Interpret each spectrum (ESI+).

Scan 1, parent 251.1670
68.9965[0.33] "C3HO2+";91.0541[0.30] "C7H7+";97.0645[1.00] "C6H9O+";98.0656[0.21];105.0684[0.64];107.0481[0.26] "C7H7O+";107.0844[0.85] "C8H11+";109.0649[0.22] "C7H9O+";109.0994[0.34];113.0577[0.23];119.0856[0.49] "C9H11+";121.1015[0.30] "C9H13+";125.0594[0.96] "C7H9O2+";143.0699[0.75] "C7H11O3+";161.1309[0.24];187.1473[0.27] "C14H19+";215.1442[0.24];233.1505[0.32]
Assignment: Ion formula C15H23O3+; adduct and structure open. (p = 1.00). Observed at 4.1 min.

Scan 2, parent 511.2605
70.0655[0.06] "C4H8N+";130.0649[0.20] "C9H8N+";131.0676[0.05];187.0836[0.05];197.1285[0.05] "C10H17N2O2+";213.1183[0.06] "C5H17N4O5+";227.1165[0.82] "C14H15N2O+";229.1539[0.14] "C11H21N2O3+";230.1560[0.08];255.1115[1.00] "C15H15N2O2+";256.1160[0.09];283.1075[0.59] "C16H15N2O3+";284.1114[0.07];294.0671[0.06];301.0972[0.05];360.1427[0.04] "C19H22NO6+";380.1498[0.12] "C22H22NO5+";381.1615[0.05] "C25H21N2O2+"
Assignment: C27H35N4O6+; most likely C27H34N4O6 as [M+H]+. No structure assigned. (p = 0.91). Observed at 4.5 min.

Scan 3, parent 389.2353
81.0694[0.10] "C6H9+";95.0853[0.08] "C7H11+";109.1004[0.04] "C8H13+";135.0434[0.05] "C8H7O2+";137.1317[0.05] "C10H17+";151.0373[0.04];163.0384[0.37] "C9H7O3+";181.0498[0.04] "C9H9O4+";203.0695[0.03];217.0856[0.11] "C13H13O3+";229.0856[0.14] "C14H13O3+";243.1018[0.05] "C15H15O3+";245.0802[0.05] "C14H13O4+";285.1485[0.04] "C18H21O3+";297.1489[0.05];353.2106[1.00] "C23H29O3+";354.2137[0.27];355.2170[0.04]
Assignment: Ion formula C23H33O5+; adduct and structure open. (p = 1.00). Observed at 5.0 min.

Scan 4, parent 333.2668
67.0527[0.33];79.0543[0.23] "C6H7+";81.0693[0.63] "C6H9+";83.0851[0.20] "C6H11+";95.0854[0.64] "C7H11+";109.1000[0.62] "C8H13+";123.1153[0.35];137.0945[0.15];169.1221[0.18] "C10H17O2+";195.1380[0.18];209.1531[0.26];210.1516[0.16];237.1827[0.19];243.2145[0.18];261.2231[0.19];279.2323[1.00] "C18H31O2+";280.2329[0.27];297.2407[0.19] "C18H33O3+"
Assignment: C18H37O5+; most likely C18H36O5 as [M+H]+. No structure assigned. Likely class: Fatty Acyls. (p = 0.99). Observed at 4.7 min.

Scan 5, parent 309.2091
67.0540[0.55] "C5H7+";79.0538[0.49] "C6H7+";81.0693[0.78] "C6H9+";91.0538[1.00] "C7H7+";93.0693[0.49] "C7H9+";95.0851[0.83] "C7H11+";105.0693[0.91] "C8H9+";107.0849[0.39] "C8H11+";117.0694[0.65] "C9H9+";119.0851[0.49] "C9H11+";128.0616[0.58] "C10H8+•";129.0688[0.71] "C10H9+";131.0850[0.91] "C10H11+";133.1004[0.38] "C10H13+";143.0848[0.48] "C11H11+";145.1005[0.50] "C11H13+";157.1006[0.41] "C12H13+";171.1158[0.48]
Assignment: Best ion formula, uncertain: C18H29O4+. (p = 0.84). Observed at 5.9 min.

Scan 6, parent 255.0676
81.0334[0.02] "C5H5O+";90.0475[0.02];91.0536[0.09] "C7H7+";106.0397[0.02];107.0834[0.02];128.0611[0.05] "C10H8+•";137.0235[0.09] "C7H5O3+";147.0420[0.02];152.0616[0.12] "C12H8+•";153.0673[0.06];157.0675[0.02];181.0635[0.05] "C13H9O+";184.0525[0.03] "C12H8O2+•";197.0568[0.02];199.0740[0.07] "C13H11O2+";226.0587[0.02];227.0687[0.07] "C14H11O3+";255.0642[1.00] "C15H11O4+ (precursor)"
Assignment: [M+H]+ of C15H10O4. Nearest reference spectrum Daidzein, O=c1c(-c2ccc(O)cc2)coc2cc(O)ccc12; the fit is partial, so an isomer is as likely. Alternative with the same formula: Chrysin (O=c1cc(-c2ccccc2)oc2cc(O)cc(O)c12). Compound class: Phenylpropanoids and polyketides / Isoflavonoids. Observed at 3.9 min.

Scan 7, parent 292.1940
81.0693[0.19] "C6H9+";91.0540[0.17] "C7H7+";95.0848[0.17] "C7H11+";97.0639[0.21] "C6H9O+";105.0691[0.23] "C8H9+";107.0858[0.37] "C8H11+";109.0637[0.18] "C7H9O+";119.0845[0.25] "C9H11+";124.0777[0.16];125.0586[0.42] "C7H9O2+";127.0747[0.16] "C7H11O2+";143.0700[1.00] "C7H11O3+";144.0721[0.23];159.1158[0.15] "C12H15+";187.1455[0.21];215.1423[0.29] "C15H19O+";232.1673[0.16];250.1781[0.15] "C15H24NO2+"
Assignment: Ion formula C17H26NO3+; adduct and structure open. (p = 0.99). Observed at 4.2 min.

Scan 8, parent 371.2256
79.0539[0.04] "C6H7+";81.0688[0.12] "C6H9+";95.0848[0.09] "C7H11+";129.0680[0.05];151.0383[0.07] "C8H7O3+";163.0385[0.43] "C9H7O3+";164.0434[0.05];165.0545[0.05] "C9H9O3+";179.0332[0.06] "C9H7O4+";203.0708[0.05] "C12H11O3+";217.0833[0.09];229.0862[0.04] "C14H13O3+";243.0994[0.05] "C15H15O3+";297.1444[0.06];353.2105[1.00] "C23H29O3+";354.2142[0.24];355.2180[0.06];371.2254[0.04]
Assignment: Ion formula C23H31O4+; adduct and structure open. (p = 1.00). Observed at 5.0 min.
Possible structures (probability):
Daurichromenic acid, CC(C)=CCCC(C)=CCCC1(C)C=Cc2c(cc(C)c(C(=O)O)c2O)O1 as [M+H]+: 10%
CC(C)=CCCC(C)=CCCC1(C)Oc2c(C=O)c(CO)cc(O)c2CC1O as [M+H-H2O]+: 10%
something else: 80%

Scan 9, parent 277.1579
84.0440[0.14] "C4H6NO+";85.0368[0.12];86.0957[0.15] "C5H12N+";91.0540[0.26] "C7H7+";107.0489[0.80] "C7H7O+";118.0665[0.11];119.0485[0.08] "C8H7O+";120.0801[0.61] "C8H10N+";128.0608[0.08];136.0749[1.00] "C8H10NO+";137.0784[0.08];146.0604[0.11] "C9H8NO+";147.0481[0.07];149.0229[0.22] "C8H5O3+";171.1117[0.18] "C8H15N2O2+";204.1385[0.31] "C13H18NO+";237.0098[0.06];249.1580[0.20] "C14H21N2O2+"
Assignment: Ion formula C15H21N2O3+; adduct and structure open. Likely class: Carboxylic acids and derivatives. (p = 0.99). Observed at 1.9 min.

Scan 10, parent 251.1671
68.9973[0.27] "C3HO2+";81.0695[0.31] "C6H9+";91.0540[0.21] "C7H7+";97.0638[1.00] "C6H9O+";105.0442[0.21];105.0696[0.26] "C8H9+";107.0486[0.19] "C7H7O+";107.0860[0.54] "C8H11+";109.0640[0.18] "C7H9O+";109.1004[0.43] "C8H13+";117.0692[0.19] "C9H9+";121.1003[0.20] "C9H13+";125.0597[0.70] "C7H9O2+";143.0690[0.53] "C7H11O3+";145.1016[0.34] "C11H13+";187.1472[0.21] "C14H19+";215.1417[0.27] "C15H19O+";233.1514[0.23]
Assignment: Ion formula C15H23O3+; adduct and structure open. (p = 1.00). Observed at 4.2 min.

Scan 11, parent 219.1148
72.0446[0.03];85.0401[0.03];91.0535[0.22] "C7H7+";103.0543[0.23] "C8H7+";104.0587[0.04];105.0454[0.04];113.0346[0.07] "C4H5N2O2+";120.0803[1.00] "C8H10N+";121.0845[0.11];128.0579[0.12];131.0488[0.03];134.9556[0.10];146.0958[0.18] "C10H12N+";148.0754[0.05] "C9H10NO+";174.0904[0.04] "C11H12NO+";217.0591[0.03];219.1117[0.06] "C12H15N2O2+ (precursor)"
Assignment: C12H15N2O2+; most likely C12H14N2O2 as [M+H]+. No structure assigned. Likely class: Carboxylic acids and derivatives. (p = 0.96). Observed at 2.0 min.
Possible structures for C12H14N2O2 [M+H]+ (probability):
Cyclo(L-Phe-Ala), CC1NC(=O)C(Cc2ccccc2)NC1=O: 45%
something else: 55%

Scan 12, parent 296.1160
137.0229[0.06] "C7H5O3+";139.0389[0.11] "C7H7O3+";165.0175[0.23] "C8H5O4+";166.0209[0.04];182.0438[0.19] "C8H8NO4+";183.0494[0.03];194.0439[0.27] "C9H8NO4+";250.1064[1.00] "C13H16NO4+";251.1105[0.17]
Assignment: C14H18NO6+; most likely C14H17NO6 as [M+H]+. No structure assigned. Likely class: Carboxylic acids and derivatives. (p = 0.99). Observed at 2.3 min.

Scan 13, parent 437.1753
130.0646[0.17] "C9H8N+";142.0640[0.68] "C10H8N+";143.0710[0.17] "C7H11O3+";144.0770[0.06];156.0797[0.12] "C11H10N+";158.0587[0.06] "C10H8NO+";182.0434[0.12] "C8H8NO4+";182.0575[0.11] "C9H10O4+•";198.1269[1.00] "C14H16N+";199.1310[0.18];200.0706[0.18] "C12H10NO2+";206.0435[0.07] "C10H8NO4+";256.1335[0.28] "C16H18NO2+";323.1017[0.25] "C18H15N2O4+";335.1035[0.10] "C19H15N2O4+";369.1069[0.13] "C19H17N2O6+";391.1647[0.79] "C23H23N2O4+";392.1686[0.18]
Assignment: C24H25N2O6+; most likely C24H24N2O6 as [M+H]+. No structure assigned. (p = 0.97). Observed at 5.6 min.

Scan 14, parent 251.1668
67.0535[0.32] "C5H7+";79.0531[0.30] "C6H7+";81.0693[0.44] "C6H9+";91.0537[0.68] "C7H7+";97.0643[1.00] "C6H9O+";105.0448[0.40];105.0690[0.49] "C8H9+";107.0847[0.74] "C8H11+";109.1004[0.88] "C8H13+";119.0857[0.46] "C9H11+";121.1003[0.53] "C9H13+";125.0586[0.94] "C7H9O2+";143.0691[0.99] "C7H11O3+";145.1018[0.37] "C11H13+";159.1179[0.28];187.1480[0.44] "C14H19+";215.1424[0.34] "C15H19O+";233.1528[0.40] "C15H21O2+"
Assignment: Ion formula C15H23O3+; adduct and structure open. (p = 1.00). Observed at 4.2 min.

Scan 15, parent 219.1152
91.0529[0.14] "C7H7+";103.0537[0.23] "C8H7+";105.0447[0.06] "C6H5N2+";113.0343[0.04];120.0802[1.00] "C8H10N+";121.0831[0.08];128.0584[0.07];134.9550[0.08];146.0947[0.13];174.0905[0.05] "C11H12NO+";191.1170[0.04]
Assignment: C12H15N2O2+; most likely C12H14N2O2 as [M+H]+. No structure assigned. Likely class: Carboxylic acids and derivatives. (p = 0.97). Observed at 1.9 min.
Possible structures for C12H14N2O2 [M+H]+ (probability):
Cyclo(L-Phe-Ala), CC1NC(=O)C(Cc2ccccc2)NC1=O: 45%
something else: 55%

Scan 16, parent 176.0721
55.9336[0.06];75.0225[0.04];81.0672[0.04];95.0482[0.06] "C6H7O+";99.0815[0.04];103.0538[0.14] "C8H7+";104.0587[0.05];105.0437[0.38];106.0463[0.06];117.0590[0.06];118.0651[0.21] "C8H8N+";126.9642[0.04];130.0642[1.00] "C9H8N+";131.0686[0.12];134.0595[0.04] "C8H8NO+";142.0607[0.04];158.0614[0.17];159.0601[0.08]
Assignment: C10H10NO2+; most likely C10H9NO2 as [M+H]+. No structure assigned. (p = 0.98). Observed at 2.5 min.

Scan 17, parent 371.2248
79.0562[0.08];81.0694[0.18] "C6H9+";95.0852[0.16] "C7H11+";135.0441[0.20] "C8H7O2+";151.0389[0.09] "C8H7O3+";163.0383[0.84] "C9H7O3+";177.0538[0.07] "C10H9O3+";179.0336[0.10] "C9H7O4+";181.0490[0.06] "C9H9O4+";189.0542[0.06] "C11H9O3+";201.0532[0.08] "C12H9O3+";229.0852[0.11] "C14H13O3+";243.1006[0.06] "C15H15O3+";259.0965[0.08] "C15H15O4+";271.1298[0.06];353.2114[1.00] "C23H29O3+";354.2137[0.34];369.2028[0.06]
Assignment: Ion formula C23H31O4+; adduct and structure open. (p = 1.00). Observed at 5.1 min.
Possible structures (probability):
Daurichromenic acid, CC(C)=CCCC(C)=CCCC1(C)C=Cc2c(cc(C)c(C(=O)O)c2O)O1 as [M+H]+: 10%
CC(C)=CCCC(C)=CCCC1(C)Oc2c(C=O)c(CO)cc(O)c2CC1O as [M+H-H2O]+: 10%
something else: 80%

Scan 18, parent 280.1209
69.0689[0.08] "C5H9+";121.0273[0.06] "C7H5O2+";123.0441[0.12] "C7H7O2+";130.0660[0.04];147.0794[0.05] "C10H11O+";148.0402[0.05];149.0230[0.15] "C8H5O3+";163.0358[0.03];166.0488[0.12] "C8H8NO3+";178.0495[0.33] "C9H8NO3+";179.0495[0.04];192.0641[0.06] "C10H10NO3+";201.0436[0.07];219.0574[0.05];219.1128[0.04];234.1110[1.00] "C13H16NO3+";235.1129[0.15];259.0362[0.04]
Assignment: C14H18NO5+; most likely C14H17NO5 as [M+H]+. No structure assigned. Likely class: Carboxylic acids and derivatives. (p = 0.92). Observed at 3.0 min.

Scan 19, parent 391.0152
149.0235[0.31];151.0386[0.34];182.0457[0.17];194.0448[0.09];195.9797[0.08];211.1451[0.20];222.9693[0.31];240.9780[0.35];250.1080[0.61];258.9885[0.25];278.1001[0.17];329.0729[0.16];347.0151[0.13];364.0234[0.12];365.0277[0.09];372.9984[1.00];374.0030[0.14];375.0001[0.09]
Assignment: Unknown. Observed at 2.4 min.

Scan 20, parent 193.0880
78.0504[0.11];79.0217[0.11];79.0525[0.16];91.0528[0.23];95.0471[0.15];103.0537[0.27] "C8H7+";107.0488[0.36] "C7H7O+";113.9682[0.11];115.0542[0.26] "C9H7+";117.0698[0.13] "C9H9+";131.0483[0.27] "C9H7O+";132.0574[0.29] "C9H8O+•";135.0433[1.00] "C8H7O2+";135.0926[0.14];147.0803[0.92] "C10H11O+";165.0534[0.21] "C9H9O3+";175.0743[0.89] "C11H11O2+";176.0760[0.23]
Assignment: Ion formula C11H13O3+; adduct and structure open. (p = 1.00). Observed at 3.7 min.

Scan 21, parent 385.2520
107.0918[0.04];121.0747[0.05] "C7H9N2+";132.0467[0.04];143.9501[0.03];156.0421[0.03];160.0365[0.04];177.0658[0.96] "C9H9N2O2+";178.0478[0.04];178.0699[0.11];201.1629[0.03];223.0980[0.03];229.0997[0.03];321.0485[0.04];353.2129[0.09];369.2120[0.03];385.2463[1.00] "C23H33N2O3+ (precursor)"
Assignment: C23H33N2O3+; most likely C23H32N2O3 as [M+H]+. No structure assigned. (p = 0.92). Observed at 4.5 min.
Possible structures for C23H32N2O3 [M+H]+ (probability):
CC1CCC2C(C)(C)C(O)CCC2(C)C12Cc1c(O)cc3c(c1O2)C(N)=NC3: 10%
something else: 90%

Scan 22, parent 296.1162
69.0698[0.03];137.0228[0.09] "C7H5O3+";139.0390[0.08] "C7H7O3+";165.0176[0.30] "C8H5O4+";182.0444[0.11] "C8H8NO4+";194.0442[0.23] "C9H8NO4+";208.0589[0.05] "C10H10NO4+";250.1072[1.00] "C13H16NO4+";251.1099[0.15];296.1125[0.03] "C14H18NO6+ (precursor)"
Assignment: C14H18NO6+; most likely C14H17NO6 as [M+H]+. No structure assigned. Likely class: Carboxylic acids and derivatives. (p = 0.99). Observed at 2.4 min.

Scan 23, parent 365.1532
69.0694[0.08] "C5H9+";96.0436[0.05] "C5H6NO+";106.0298[0.07];118.0642[0.04] "C8H8N+";124.0396[0.11] "C6H6NO2+";130.0644[0.08] "C9H8N+";134.0229[0.12] "C7H4NO2+";152.0335[0.10] "C7H6NO3+";170.0925[0.05];180.0278[1.00] "C8H6NO4+";181.0319[0.07];186.1279[0.09] "C13H16N+";245.0699[0.04];246.0526[0.03];264.0638[0.04] "C16H10NO3+";297.0840[0.18];298.0908[0.04];309.0868[0.05] "C17H13N2O4+"
Assignment: C21H21N2O4+; most likely C21H20N2O4 as [M+H]+. No structure assigned. (p = 0.91). Observed at 4.9 min.

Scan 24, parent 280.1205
121.0286[0.06] "C7H5O2+";123.0431[0.27] "C7H7O2+";137.0608[0.04];147.0418[0.05];149.0223[0.19] "C8H5O3+";151.0392[0.12] "C8H7O3+";163.0399[0.14];174.0499[0.05];178.0502[0.48] "C9H8NO3+";179.0514[0.07];192.0683[0.25];201.0486[0.04];202.0494[0.05] "C11H8NO3+";234.1114[1.00] "C13H16NO3+";235.1155[0.20];241.1560[0.04];262.1050[0.07] "C14H16NO4+";264.0899[0.05]
Assignment: C14H18NO5+; most likely C14H17NO5 as [M+H]+. No structure assigned. (p = 0.92). Observed at 3.2 min.

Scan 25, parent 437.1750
142.0642[0.52] "C10H8N+";143.0726[0.12] "C10H9N+•";144.0778[0.12];156.0803[0.14] "C11H10N+";160.0746[0.09] "C10H10NO+";165.0176[0.13] "C8H5O4+";169.0747[0.07] "C11H9N2+";170.0635[0.07];198.1267[1.00] "C14H16N+";199.1324[0.17];200.0717[0.26];206.0470[0.07];256.1325[0.29] "C16H18NO2+";323.1028[0.13] "C18H15N2O4+";369.1066[0.09] "C19H17N2O6+";391.1644[0.78] "C23H23N2O4+";392.1646[0.24];393.1687[0.11]
Assignment: C24H25N2O6+; most likely C24H24N2O6 as [M+H]+. No structure assigned. (p = 0.96). Observed at 5.7 min.

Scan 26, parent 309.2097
79.0542[0.50] "C6H7+";81.0691[0.44] "C6H9+";91.0537[0.95] "C7H7+";93.0691[0.41] "C7H9+";95.0855[0.34] "C7H11+";105.0692[1.00] "C8H9+";109.1005[0.43] "C8H13+";117.0682[0.46];119.0858[0.60] "C9H11+";128.0604[0.47];129.0698[0.46] "C10H9+";131.0851[0.79] "C10H11+";133.1017[0.49] "C10H13+";143.0847[0.39] "C11H11+";145.1009[0.66] "C11H13+";147.0759[0.34];157.1005[0.46] "C12H13+";159.1160[0.46] "C12H15+"
Assignment: Best ion formula, uncertain: C18H29O4+. (p = 0.63). Observed at 5.6 min.

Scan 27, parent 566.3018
95.0839[0.10];109.1021[0.11];111.1154[0.08];135.1163[0.14] "C10H15+";137.1318[0.20] "C10H17+";179.0336[0.51] "C9H7O4+";181.0525[0.08];205.0476[0.13];219.0650[0.25] "C12H11O4+";227.0711[0.09] "C14H11O3+";245.0802[0.36] "C14H13O4+";259.0952[0.17] "C15H15O4+";313.1363[0.08];353.2087[0.12] "C23H29O3+";369.2035[1.00] "C23H29O4+";370.2075[0.20];371.2225[0.09] "C23H31O4+";385.1938[0.09]
Assignment: C29H44NO10+; most likely C29H40O10 as [M+NH4]+. No structure assigned. (p = 0.93). Observed at 5.5 min.

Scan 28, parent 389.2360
81.0692[0.13] "C6H9+";95.0853[0.08] "C7H11+";135.0428[0.05] "C8H7O2+";137.1318[0.05] "C10H17+";151.0376[0.04] "C8H7O3+";163.0382[0.41] "C9H7O3+";164.0419[0.04];177.0545[0.03];179.0325[0.04];181.0486[0.04] "C9H9O4+";203.0695[0.06] "C12H11O3+";217.0852[0.12] "C13H13O3+";229.0844[0.10] "C14H13O3+";243.1020[0.06] "C15H15O3+";297.1479[0.07];353.2103[1.00] "C23H29O3+";354.2135[0.26];355.2163[0.03]
Assignment: Ion formula C23H33O5+; adduct and structure open. (p = 1.00). Observed at 5.0 min.

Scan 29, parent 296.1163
137.0226[0.14] "C7H5O3+";139.0387[0.06] "C7H7O3+";165.0175[0.43] "C8H5O4+";166.0213[0.04];182.0455[0.04];194.0443[0.31] "C9H8NO4+";195.0477[0.04];208.0600[0.10] "C10H10NO4+";250.1071[1.00] "C13H16NO4+";251.1107[0.17]
Assignment: C14H18NO6+; most likely C14H17NO6 as [M+H]+. No structure assigned. Likely class: Carboxylic acids and derivatives. (p = 0.99). Observed at 2.5 min.

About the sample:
Organism or sample type: Stachybotrys
Acquired on: Xevo G2 Q-Tof
Study design: Saprobic Stachybotrys fungi isolated from semi-arid regions of Brazil were cultured with different additives, likely to induce spirolactam/spirolactone metabolites. Each treatment has a matching blank (medium) sample.
Study: Stachybotrys at
Tags: spirolactans
